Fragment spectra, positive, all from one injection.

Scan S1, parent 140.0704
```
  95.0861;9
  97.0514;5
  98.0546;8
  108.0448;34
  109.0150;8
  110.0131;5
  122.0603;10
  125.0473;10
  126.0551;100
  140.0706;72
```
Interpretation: Ion C7H10NO2+, likely [M+H]+ of C7H9NO2; structure open. Eluted at 1.8 min.
Peaks: 140.0706 C7H10NO2+ precursor; 126.0551 C6H8NO2+ loss of CH2; 125.0473 C6H7NO2+•; 122.0603 C7H8NO+ loss of H2O; 108.0448 C6H6NO+ loss of CH4O

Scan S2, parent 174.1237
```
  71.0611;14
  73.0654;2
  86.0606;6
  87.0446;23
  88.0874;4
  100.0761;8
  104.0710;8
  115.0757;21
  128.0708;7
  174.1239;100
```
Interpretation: Ion C7H16N3O2+, likely [M+H]+ of C7H15N3O2; structure open. Likely class: Carboxylic acids and derivatives. Eluted at 1.8 min.
Peaks: 174.1239 C7H16N3O2+ precursor; 128.0708 C6H10NO2+ loss of CH6N2; 115.0757 C6H11O2+ loss of CH5N3; 104.0710 C4H10NO2+ loss of C3H6N2; 100.0761 C5H10NO+ loss of C2H6N2O; 88.0874 C3H10N3+ loss of C4H6O2; 87.0446 C4H7O2+ loss of C3H9N3; 86.0606 C4H8NO+ loss of C3H8N2O; 71.0611 C3H7N2+
Structure candidates for C7H15N3O2 [M+H]+, most likely first: CN=C(NC)NCCCC(=O)O (in silico), p=0.16; none of these, p=0.84

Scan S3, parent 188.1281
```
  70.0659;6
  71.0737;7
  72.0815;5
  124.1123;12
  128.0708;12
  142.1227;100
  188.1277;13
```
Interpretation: Ion C9H18NO3+, likely [M+H]+ of C9H17NO3; structure open. Likely class: Carboxylic acids and derivatives. Eluted at 1.8 min.
Peaks: 188.1277 C9H18NO3+ precursor; 142.1227 C8H16NO+ loss of CH2O2; 128.0708 C6H10NO2+ loss of C3H8O; 124.1123 C8H14N+ loss of CH2O2 + H2O; 72.0815 C4H10N+; 70.0659 C4H8N+
Structure candidates for C9H17NO3 [M+H]+, most likely first: CC(=O)C(C)NC(C(=O)O)C(C)C (in silico), p=0.15; CCC(=O)CNC(C(=O)O)C(C)C (in silico), p=0.05; none of these, p=0.80

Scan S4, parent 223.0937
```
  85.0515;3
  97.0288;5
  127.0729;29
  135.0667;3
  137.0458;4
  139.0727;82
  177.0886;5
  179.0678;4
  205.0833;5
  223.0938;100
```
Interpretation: Ion formula probably C8H11N6O2+. Eluted at 1.8 min.
Peaks: 223.0938 C8H11N6O2+ precursor; 205.0833 C8H9N6O+ loss of H2O; 179.0678 C6H7N6O+ loss of C2H4O; 177.0886 C7H9N6+ loss of CH2O2; 137.0458 C5H5N4O+ loss of C3H6N2O; 135.0667 C6H7N4+ loss of C2H4N2O2

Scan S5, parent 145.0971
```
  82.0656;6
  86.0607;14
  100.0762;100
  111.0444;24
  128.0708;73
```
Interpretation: Ion formula C6H13N2O2+; adduct and structure open. Likely class: Fatty Acyls. Eluted at 1.9 min.
Peaks: 128.0708 C6H10NO2+ loss of NH3; 100.0762 C5H10NO+ loss of CH3NO; 86.0607 C4H8NO+ loss of C2H5NO; 82.0656 C5H8N+ loss of CH5NO2

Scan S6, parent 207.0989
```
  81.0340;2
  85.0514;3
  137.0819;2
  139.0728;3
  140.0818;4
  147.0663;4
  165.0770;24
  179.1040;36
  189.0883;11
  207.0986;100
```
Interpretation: Ion formula C8H11N6O+; adduct and structure open. Eluted at 2.0 min.
Peaks: 207.0986 C8H11N6O+ precursor; 189.0883 C8H9N6+ loss of H2O; 179.1040 C7H11N6+ loss of CO; 165.0770 C7H9N4O+ loss of CH2N2; 147.0663 C7H7N4+ loss of CH4N2O; 140.0818 C6H10N3O+ loss of C2HN3; 137.0819 C6H9N4+ loss of C2H2N2O

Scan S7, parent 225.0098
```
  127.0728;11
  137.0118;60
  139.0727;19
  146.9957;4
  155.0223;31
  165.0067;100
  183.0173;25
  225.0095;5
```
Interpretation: Ion formula probably C7H10KN2O2S+. Eluted at 2.0 min.
Peaks: 225.0095 C7H10KN2O2S+ precursor; 165.0067 C5H6KN2O2+ loss of C2H4S; 155.0223 C4H8KN2O2+ loss of C3H2S; 146.9957 C5H4KN2O+ loss of C2H6OS; 137.0118 C4H6KN2O+ loss of C3H4OS

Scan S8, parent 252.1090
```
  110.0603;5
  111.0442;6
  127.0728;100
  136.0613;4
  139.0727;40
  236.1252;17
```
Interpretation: Unassigned. Eluted at 2.0 min.

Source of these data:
Organism listed for the study: Streptomyces
Mass spectrometer: Q Exactive
Extract: methanol
Study: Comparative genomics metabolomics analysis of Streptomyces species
